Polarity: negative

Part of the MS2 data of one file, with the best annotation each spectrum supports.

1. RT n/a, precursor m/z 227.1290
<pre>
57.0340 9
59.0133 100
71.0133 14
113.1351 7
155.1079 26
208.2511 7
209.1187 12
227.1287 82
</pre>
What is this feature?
C12H19O4-; most likely C12H20O4 as [M-H]-. No structure assigned. Estimated probability 0.99.
Assigned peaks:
  227.1287: precursor
  209.1187: C12H17O3- (H2O lost)
  155.1079: C9H15O2- (C3H4O2 lost)
  71.0133: C3H3O2-
  59.0133: C2H3O2-
  57.0340: C3H5O-

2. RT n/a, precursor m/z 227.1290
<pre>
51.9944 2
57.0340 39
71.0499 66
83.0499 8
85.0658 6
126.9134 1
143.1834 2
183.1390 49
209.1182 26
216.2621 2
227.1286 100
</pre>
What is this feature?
C12H19O4-; most likely C12H20O4 as [M-H]-. No structure assigned. Estimated probability 0.99.
Assigned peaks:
  227.1286: precursor
  209.1182: C12H17O3- (H2O lost)
  183.1390: C11H19O2- (CO2 lost)
  85.0658: C5H9O-
  83.0499: C5H7O-
  71.0499: C4H7O-
  57.0340: C3H5O-
Candidates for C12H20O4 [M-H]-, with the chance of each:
  CCC(=O)CCCCCC(=O)CCC(=O)O (in silico) 0.06
  CC(=O)CCCCCCC(=O)CCC(=O)O (in silico) 0.05
  other 0.89

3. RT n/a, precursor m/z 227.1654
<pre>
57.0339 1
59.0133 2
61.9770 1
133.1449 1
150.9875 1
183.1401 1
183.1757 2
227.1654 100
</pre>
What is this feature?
Composition C13H23O3-; not identified further. Estimated probability 0.98.
Assigned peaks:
  227.1654: precursor
  183.1757: C12H23O- (CO2 lost)
  59.0133: C2H3O2-
  57.0339: C3H5O-
Candidates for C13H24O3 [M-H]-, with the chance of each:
  2-(2-ethyl-2-methyl-4-propan-2-yloxan-4-yl)acetic acid, CCC1(C)CC(CC(=O)O)(C(C)C)CCO1 0.11
  other 0.89

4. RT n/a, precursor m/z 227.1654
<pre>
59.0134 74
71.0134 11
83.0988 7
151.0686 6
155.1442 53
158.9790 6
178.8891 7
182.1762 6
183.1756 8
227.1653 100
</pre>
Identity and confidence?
C13H23O3-; most likely C13H24O3 as [M-H]-. No structure assigned. Likely class: Fatty Acyls. Estimated probability 0.98.
Assigned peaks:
  227.1653: precursor
  183.1756: C12H23O- (CO2 lost)
  155.1442: C10H19O- (C3H4O2 lost)
  71.0134: C3H3O2-
  59.0134: C2H3O2-
Candidates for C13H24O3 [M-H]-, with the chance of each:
  5-oxotridecanoic acid, CCCCCCCCC(=O)CCCC(=O)O 0.35
  other 0.65

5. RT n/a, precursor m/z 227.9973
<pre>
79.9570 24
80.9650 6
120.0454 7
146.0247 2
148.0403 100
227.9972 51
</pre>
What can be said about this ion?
C8H6NO5S-; most likely C8H7NO5S as [M-H]-. No structure assigned. Estimated probability 1.00.
Assigned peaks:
  227.9972: precursor
  148.0403: C8H6NO2- (SO3 lost)
  120.0454: C7H6NO-
  80.9650: HO3S-
Candidates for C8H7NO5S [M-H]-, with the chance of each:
  (2-oxo-1,3-dihydroindol-5-yl) hydrogen sulfate, O=C1Cc2cc(OS(=O)(=O)O)ccc2N1 0.24
  (5-hydroxy-1H-indol-6-yl) hydrogen sulfate, O=S(=O)(O)Oc1cc2[nH]ccc2cc1O 0.06
  5,6-dihydroxyindole-1-sulfonic acid, O=S(=O)(O)n1ccc2cc(O)c(O)cc21 0.05
  other 0.65
